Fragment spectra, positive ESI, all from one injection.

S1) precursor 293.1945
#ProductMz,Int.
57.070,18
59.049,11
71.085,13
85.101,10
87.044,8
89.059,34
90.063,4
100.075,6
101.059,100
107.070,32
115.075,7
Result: Ion C14H29O6+, likely [M+H]+ of C14H28O6; structure open. Elutes at 10.6 min.
Annotated peaks: 115.075 C6H11O2+; 107.070 C4H11O3+; 101.059 C5H9O2+; 89.059 C4H9O2+; 87.044 C4H7O2+; 85.101 C6H13+; 71.085 C5H11+; 59.049 C3H7O+; 57.070 C4H9+

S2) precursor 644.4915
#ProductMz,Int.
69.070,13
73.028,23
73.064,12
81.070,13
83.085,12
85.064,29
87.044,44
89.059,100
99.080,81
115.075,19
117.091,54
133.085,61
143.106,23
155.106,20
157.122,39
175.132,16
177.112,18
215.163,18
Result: Ion C32H70NO11+, likely [M+NH4]+ of C32H66O11; structure open. Likely class: Organooxygen compounds. Elutes at 10.7 min.
Annotated peaks: 215.163 C12H23O3+; 177.112 C8H17O4+; 175.132 C9H19O3+; 157.122 C9H17O2+; 155.106 C9H15O2+; 143.106 C8H15O2+; 117.091 C6H13O2+; 115.075 C6H11O2+; 99.080 C6H11O+; 89.059 C4H9O2+; 87.044 C4H7O2+; 85.064 C5H9O+; 83.085 C6H11+; 81.070 C6H9+; 73.064 C4H9O+; 73.028 C3H5O2+; 69.070 C5H9+

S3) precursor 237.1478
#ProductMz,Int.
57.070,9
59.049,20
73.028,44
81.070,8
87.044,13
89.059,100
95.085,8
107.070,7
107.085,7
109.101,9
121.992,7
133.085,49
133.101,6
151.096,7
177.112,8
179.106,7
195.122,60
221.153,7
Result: Ion C14H21O3+, likely [M+H]+ of C14H20O3; structure open. Elutes at 10.7 min.
Annotated peaks: 179.106 C11H15O2+ (loss of C3H6O); 109.101 C8H13+; 107.085 C8H11+; 107.070 C4H11O3+; 95.085 C7H11+; 87.044 C4H7O2+; 81.070 C6H9+; 73.028 C3H5O2+; 59.049 C3H7O+; 57.070 C4H9+

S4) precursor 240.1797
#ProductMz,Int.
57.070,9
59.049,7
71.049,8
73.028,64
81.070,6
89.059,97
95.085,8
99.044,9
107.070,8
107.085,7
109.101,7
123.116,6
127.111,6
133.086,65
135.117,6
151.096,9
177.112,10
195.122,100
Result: Ion C10H26NO5+, likely [M+NH4]+ of C10H22O5; structure open. Elutes at 10.7 min.
Annotated peaks: 195.122 C8H19O5+ (loss of C2H7N); 177.112 C8H17O4+ (loss of C2H9NO); 151.096 C6H15O4+ (loss of C4H11NO); 127.111 C8H15O+; 123.116 C9H15+; 109.101 C8H13+; 107.085 C8H11+; 107.070 C4H11O3+; 99.044 C5H7O2+; 95.085 C7H11+; 89.059 C4H9O2+; 81.070 C6H9+; 73.028 C3H5O2+; 71.049 C4H7O+; 59.049 C3H7O+; 57.070 C4H9+

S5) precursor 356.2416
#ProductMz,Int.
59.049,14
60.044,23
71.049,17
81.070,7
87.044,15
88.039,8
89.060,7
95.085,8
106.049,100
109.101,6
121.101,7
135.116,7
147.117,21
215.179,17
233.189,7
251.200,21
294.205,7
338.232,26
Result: Ion C19H34NO5+, likely [M+H]+ of C19H33NO5; structure open. Elutes at 10.8 min.
Annotated peaks: 338.232 C19H32NO4+ (loss of H2O); 294.205 C17H28NO3+ (loss of C2H6O2); 251.200 C16H27O2+; 233.189 C16H25O+; 215.179 C16H23+; 147.117 C11H15+; 135.116 C10H15+; 121.101 C9H13+; 109.101 C8H13+; 106.049 C3H8NO3+; 95.085 C7H11+; 88.039 C3H6NO2+; 87.044 C4H7O2+; 81.070 C6H9+; 71.049 C4H7O+; 60.044 C2H6NO+; 59.049 C3H7O+

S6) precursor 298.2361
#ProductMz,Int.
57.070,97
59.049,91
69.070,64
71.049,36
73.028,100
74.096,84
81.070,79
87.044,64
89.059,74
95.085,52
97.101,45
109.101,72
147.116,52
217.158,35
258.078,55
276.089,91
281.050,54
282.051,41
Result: Composition C17H32NO3+; not identified further. Elutes at 10.9 min.
Annotated peaks: 217.158 C15H21O+ (loss of C2H11NO2); 147.116 C11H15+; 109.101 C8H13+; 97.101 C7H13+; 95.085 C7H11+; 87.044 C4H7O2+; 81.070 C6H9+; 73.028 C3H5O2+; 71.049 C4H7O+; 69.070 C5H9+; 59.049 C3H7O+; 57.070 C4H9+

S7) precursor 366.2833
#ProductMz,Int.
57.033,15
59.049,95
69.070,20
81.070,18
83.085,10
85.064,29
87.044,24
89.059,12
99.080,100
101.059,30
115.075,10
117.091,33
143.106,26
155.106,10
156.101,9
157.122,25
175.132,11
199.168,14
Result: Ion C18H40NO6+, likely [M+NH4]+ of C18H36O6; structure open. Elutes at 11.1 min.
Annotated peaks: 199.168 C12H23O2+; 175.132 C9H19O3+; 157.122 C9H17O2+; 156.101 C8H14NO2+; 155.106 C9H15O2+; 143.106 C8H15O2+; 117.091 C6H13O2+; 115.075 C6H11O2+; 101.059 C5H9O2+; 99.080 C6H11O+; 89.059 C4H9O2+; 87.044 C4H7O2+; 85.064 C5H9O+; 83.085 C6H11+; 81.070 C6H9+; 69.070 C5H9+; 59.049 C3H7O+; 57.033 C3H5O+

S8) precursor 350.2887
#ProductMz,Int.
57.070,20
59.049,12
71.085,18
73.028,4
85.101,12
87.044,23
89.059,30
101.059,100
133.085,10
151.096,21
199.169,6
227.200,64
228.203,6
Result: Ion C18H40NO5+, likely [M+NH4]+ of C18H36O5; structure open. Elutes at 11.1 min.
Candidates for C18H36O5 [M+NH4]+, with the chance of each: 23% 2-[2-(2-hydroxyethoxy)ethoxy]ethyl dodecanoate, CCCCCCCCCCCC(=O)OCCOCCOCCO; 77% something else
Annotated peaks: 151.096 C6H15O4+; 101.059 C5H9O2+; 87.044 C4H7O2+; 85.101 C6H13+; 73.028 C3H5O2+; 71.085 C5H11+; 59.049 C3H7O+; 57.070 C4H9+

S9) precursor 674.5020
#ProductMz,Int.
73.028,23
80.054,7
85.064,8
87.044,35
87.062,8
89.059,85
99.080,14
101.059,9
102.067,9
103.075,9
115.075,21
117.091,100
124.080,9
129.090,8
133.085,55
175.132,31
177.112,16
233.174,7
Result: Ion C33H72NO12+, likely [M+NH4]+ of C33H68O12; structure open. Likely class: Organooxygen compounds. Elutes at 11.1 min.
Annotated peaks: 233.174 C12H25O4+; 177.112 C8H17O4+; 175.132 C9H19O3+; 129.090 C7H13O2+; 117.091 C6H13O2+; 115.075 C6H11O2+; 103.075 C5H11O2+; 101.059 C5H9O2+; 99.080 C6H11O+; 89.059 C4H9O2+; 87.044 C4H7O2+; 85.064 C5H9O+; 73.028 C3H5O2+

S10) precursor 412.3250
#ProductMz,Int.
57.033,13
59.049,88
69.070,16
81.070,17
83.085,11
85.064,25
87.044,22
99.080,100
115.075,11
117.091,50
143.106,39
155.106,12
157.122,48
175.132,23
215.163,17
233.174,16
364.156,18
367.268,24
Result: Ion C20H46NO7+, likely [M+NH4]+ of C20H42O7; structure open. Elutes at 11.2 min.
Annotated peaks: 367.268 C18H39O7+ (loss of C2H7N); 215.163 C12H23O3+; 175.132 C9H19O3+; 157.122 C9H17O2+; 155.106 C9H15O2+; 143.106 C8H15O2+; 117.091 C6H13O2+; 115.075 C6H11O2+; 99.080 C6H11O+; 87.044 C4H7O2+; 85.064 C5H9O+; 83.085 C6H11+; 81.070 C6H9+; 69.070 C5H9+; 59.049 C3H7O+; 57.033 C3H5O+

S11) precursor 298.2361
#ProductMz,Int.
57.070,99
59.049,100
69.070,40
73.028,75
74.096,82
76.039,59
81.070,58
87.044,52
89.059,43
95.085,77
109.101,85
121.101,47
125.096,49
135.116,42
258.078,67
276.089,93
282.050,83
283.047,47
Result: Composition C17H32NO3+; not identified further. Elutes at 11.2 min.
Annotated peaks: 135.116 C10H15+; 125.096 C8H13O+; 121.101 C9H13+; 109.101 C8H13+; 95.085 C7H11+; 87.044 C4H7O2+; 81.070 C6H9+; 73.028 C3H5O2+; 69.070 C5H9+; 59.049 C3H7O+; 57.070 C4H9+

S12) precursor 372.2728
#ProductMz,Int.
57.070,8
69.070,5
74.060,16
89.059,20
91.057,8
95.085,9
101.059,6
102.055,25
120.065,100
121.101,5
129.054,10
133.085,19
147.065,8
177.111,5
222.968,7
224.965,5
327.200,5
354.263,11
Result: Ion C20H38NO5+, likely [M+H]+ of C20H37NO5; structure open. Elutes at 11.3 min.
Annotated peaks: 354.263 C20H36NO4+ (loss of H2O); 147.065 C6H11O4+; 129.054 C6H9O3+; 121.101 C9H13+; 120.065 C4H10NO3+; 102.055 C4H8NO2+; 101.059 C5H9O2+; 95.085 C7H11+; 74.060 C3H8NO+; 69.070 C5H9+; 57.070 C4H9+

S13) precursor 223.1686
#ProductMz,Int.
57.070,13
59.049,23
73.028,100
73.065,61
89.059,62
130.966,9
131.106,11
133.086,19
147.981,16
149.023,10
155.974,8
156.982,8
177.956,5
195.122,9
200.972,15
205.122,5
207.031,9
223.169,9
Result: Ion C14H23O2+, likely [M+H]+ of C14H22O2; structure open. Elutes at 11.3 min.
Annotated peaks: 223.169 C14H23O2+ precursor; 131.106 C7H15O2+ (loss of C7H8); 73.065 C4H9O+; 73.028 C3H5O2+; 59.049 C3H7O+; 57.070 C4H9+

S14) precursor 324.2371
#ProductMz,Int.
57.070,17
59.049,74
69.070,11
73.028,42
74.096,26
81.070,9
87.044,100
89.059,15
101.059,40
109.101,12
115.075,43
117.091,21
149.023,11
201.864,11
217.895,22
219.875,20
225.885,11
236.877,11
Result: Composition C15H34NO6+; not identified further. Elutes at 11.4 min.
Annotated peaks: 117.091 C6H13O2+; 115.075 C6H11O2+; 109.101 C8H13+; 101.059 C5H9O2+; 89.059 C4H9O2+; 87.044 C4H7O2+; 81.070 C6H9+; 73.028 C3H5O2+; 69.070 C5H9+; 59.049 C3H7O+; 57.070 C4H9+

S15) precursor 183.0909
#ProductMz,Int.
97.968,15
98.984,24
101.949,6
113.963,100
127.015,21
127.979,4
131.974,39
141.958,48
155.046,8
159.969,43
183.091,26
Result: Not annotated. Elutes at 11.5 min.

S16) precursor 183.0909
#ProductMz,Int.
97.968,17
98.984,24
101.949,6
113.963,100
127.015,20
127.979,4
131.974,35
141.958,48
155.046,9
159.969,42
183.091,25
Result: No confident match or formula. Elutes at 11.5 min.

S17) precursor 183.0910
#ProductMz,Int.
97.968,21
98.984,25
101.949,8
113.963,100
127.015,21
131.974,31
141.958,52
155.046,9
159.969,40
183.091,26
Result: No confident match or formula. Elutes at 11.5 min.

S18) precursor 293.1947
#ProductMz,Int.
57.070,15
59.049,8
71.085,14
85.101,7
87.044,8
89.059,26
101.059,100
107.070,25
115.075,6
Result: Ion C14H29O6+, likely [M+H]+ of C14H28O6; structure open. Elutes at 11.7 min.
Annotated peaks: 115.075 C6H11O2+; 107.070 C4H11O3+; 101.059 C5H9O2+; 89.059 C4H9O2+; 87.044 C4H7O2+; 85.101 C6H13+; 71.085 C5H11+; 59.049 C3H7O+; 57.070 C4H9+

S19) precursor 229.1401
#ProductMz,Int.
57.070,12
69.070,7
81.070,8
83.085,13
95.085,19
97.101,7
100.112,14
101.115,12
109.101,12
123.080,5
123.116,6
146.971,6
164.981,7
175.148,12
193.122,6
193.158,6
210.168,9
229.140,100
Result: Ion C10H22NaO4+, likely [M+Na]+ of C10H22O4; structure open. Likely class: Organooxygen compounds. Another ion of the same compound would help confirm this. Elutes at 11.9 min.
Annotated peaks: 229.140 C10H22NaO4+ precursor; 123.116 C9H15+; 123.080 C8H11O+; 109.101 C8H13+; 97.101 C7H13+; 95.085 C7H11+; 83.085 C6H11+; 81.070 C6H9+; 69.070 C5H9+; 57.070 C4H9+

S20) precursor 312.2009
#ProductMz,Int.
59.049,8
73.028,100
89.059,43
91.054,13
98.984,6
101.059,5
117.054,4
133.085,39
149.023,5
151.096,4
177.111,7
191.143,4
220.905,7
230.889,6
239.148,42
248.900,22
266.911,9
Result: Ion C13H30NO7+, likely [M+NH4]+ of C13H26O7; structure open. Elutes at 11.9 min.
Annotated peaks: 239.148 C10H23O6+ (loss of C3H7NO); 177.111 C8H17O4+; 151.096 C6H15O4+; 117.054 C5H9O3+; 101.059 C5H9O2+; 91.054 C7H7+; 89.059 C4H9O2+; 73.028 C3H5O2+; 59.049 C3H7O+

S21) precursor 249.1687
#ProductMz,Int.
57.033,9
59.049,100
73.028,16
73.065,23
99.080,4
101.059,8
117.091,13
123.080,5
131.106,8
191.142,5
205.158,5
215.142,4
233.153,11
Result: Composition C12H25O5+; not identified further. Elutes at 11.9 min.
Annotated peaks: 131.106 C7H15O2+; 123.080 C8H11O+; 117.091 C6H13O2+; 101.059 C5H9O2+; 99.080 C6H11O+; 73.065 C4H9O+; 73.028 C3H5O2+; 59.049 C3H7O+; 57.033 C3H5O+

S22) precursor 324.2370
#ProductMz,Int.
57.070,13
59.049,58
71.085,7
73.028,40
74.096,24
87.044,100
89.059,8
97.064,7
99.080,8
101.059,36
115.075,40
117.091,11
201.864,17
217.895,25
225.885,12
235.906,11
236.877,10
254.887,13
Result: Composition C15H34NO6+; not identified further. Elutes at 12.1 min.
Annotated peaks: 117.091 C6H13O2+; 115.075 C6H11O2+; 101.059 C5H9O2+; 99.080 C6H11O+; 97.064 C6H9O+; 89.059 C4H9O2+; 87.044 C4H7O2+; 73.028 C3H5O2+; 71.085 C5H11+; 59.049 C3H7O+; 57.070 C4H9+

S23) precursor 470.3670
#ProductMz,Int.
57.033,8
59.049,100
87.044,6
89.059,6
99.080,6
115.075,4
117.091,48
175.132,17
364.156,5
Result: Ion C23H52NO8+, likely [M+NH4]+ of C23H48O8; structure open. Elutes at 12.3 min.
Candidates for C23H48O8 [M+NH4]+, with the chance of each: 19% CCOCC(C)OCC(C)OCC(C)OCC(C)OCC(C)OCC(C)OCC(C)O; 18% CCOC(C)COC(C)COC(C)COC(C)COC(C)COC(C)COC(C)CO; 63% something else
Annotated peaks: 175.132 C9H19O3+; 117.091 C6H13O2+; 115.075 C6H11O2+; 99.080 C6H11O+; 89.059 C4H9O2+; 87.044 C4H7O2+; 59.049 C3H7O+; 57.033 C3H5O+

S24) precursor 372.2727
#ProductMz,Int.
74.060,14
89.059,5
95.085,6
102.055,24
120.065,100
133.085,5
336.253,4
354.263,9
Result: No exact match. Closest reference: 3-hydroxylauroyl threonine, CCCCCCCCCC(O)CC(=O)NC(C(=O)O)C(C)O ([M+H]+ 318.2275), shifted by +54.0470 (+C4H6). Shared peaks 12, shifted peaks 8. So [M+H]+ of C20H37NO5. The scaffold is a hypothesis. Elutes at 12.4 min.
Annotated peaks: 354.263 C20H36NO4+ (loss of H2O); 336.253 C20H34NO3+ (loss of 2 H2O); 120.065 C4H10NO3+; 102.055 C4H8NO2+; 95.085 C7H11+; 74.060 C3H8NO+

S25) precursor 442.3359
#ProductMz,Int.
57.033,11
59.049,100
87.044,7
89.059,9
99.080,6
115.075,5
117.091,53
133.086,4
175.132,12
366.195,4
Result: PPG (7), CC(O)COC(C)COC(C)COC(C)COC(C)COC(C)COC(C)CO or a close isomer (C21H44O8, [M+NH4]+). Elutes at 12.4 min.
Candidates for C21H44O8 [M+NH4]+, with the chance of each: 42% PPG (7), CC(O)COC(C)COC(C)COC(C)COC(C)COC(C)COC(C)CO; 3% CC(O)COCC(C)OCC(C)OCC(C)OCC(C)OCC(C)OCC(C)O; 55% something else
Annotated peaks: 175.132 C9H19O3+; 117.091 C6H13O2+; 115.075 C6H11O2+; 99.080 C6H11O+; 89.059 C4H9O2+; 87.044 C4H7O2+; 59.049 C3H7O+; 57.033 C3H5O+

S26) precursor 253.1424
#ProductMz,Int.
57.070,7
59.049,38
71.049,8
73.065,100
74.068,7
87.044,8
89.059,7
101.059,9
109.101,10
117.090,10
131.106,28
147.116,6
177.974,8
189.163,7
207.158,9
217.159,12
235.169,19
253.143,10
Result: Ion C14H21O4+, likely [M+H]+ of C14H20O4; structure open. Elutes at 12.5 min.
Annotated peaks: 253.143 C14H21O4+ precursor; 147.116 C11H15+; 131.106 C7H15O2+; 117.090 C6H13O2+; 109.101 C8H13+; 101.059 C5H9O2+; 87.044 C4H7O2+; 73.065 C4H9O+; 71.049 C4H7O+; 59.049 C3H7O+; 57.070 C4H9+

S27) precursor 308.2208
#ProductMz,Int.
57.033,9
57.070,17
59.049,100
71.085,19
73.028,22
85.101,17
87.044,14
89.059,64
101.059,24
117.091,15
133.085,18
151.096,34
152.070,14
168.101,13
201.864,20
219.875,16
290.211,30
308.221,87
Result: Composition C18H30NO3+; not identified further. Elutes at 12.5 min.
Annotated peaks: 308.221 C18H30NO3+ precursor; 290.211 C18H28NO2+ (loss of H2O); 168.101 C9H14NO2+; 152.070 C8H10NO2+; 117.091 C6H13O2+; 101.059 C5H9O2+; 87.044 C4H7O2+; 85.101 C6H13+; 73.028 C3H5O2+; 71.085 C5H11+; 59.049 C3H7O+; 57.070 C4H9+; 57.033 C3H5O+

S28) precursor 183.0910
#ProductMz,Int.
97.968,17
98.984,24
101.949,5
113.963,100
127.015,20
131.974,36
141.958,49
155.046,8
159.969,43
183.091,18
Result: Unknown. Elutes at 12.7 min.

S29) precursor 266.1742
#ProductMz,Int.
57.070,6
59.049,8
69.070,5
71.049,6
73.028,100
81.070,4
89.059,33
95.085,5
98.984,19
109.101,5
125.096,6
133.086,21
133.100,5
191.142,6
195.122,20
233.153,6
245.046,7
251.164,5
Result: Ion C15H24NO3+, likely [M+NH4]+ of C15H20O3; structure open. Elutes at 12.7 min.
Candidates for C15H20O3 [M+NH4]+, with the chance of each: 12% Atractylenolide III, C=C1CCCC2(C)CC3(O)OC(=O)C(C)=C3CC12; 88% something else
Annotated peaks: 191.142 C13H19O+ (loss of C2H5NO2); 125.096 C8H13O+; 109.101 C8H13+; 95.085 C7H11+; 81.070 C6H9+; 73.028 C3H5O2+; 71.049 C4H7O+; 69.070 C5H9+; 59.049 C3H7O+; 57.070 C4H9+

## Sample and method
Sample origin: Archangium primigenium
Instrument: Orbitrap Fusion
This injection: method: Orbitrap Fusion
Project: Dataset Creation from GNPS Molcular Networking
Keywords: Archangium
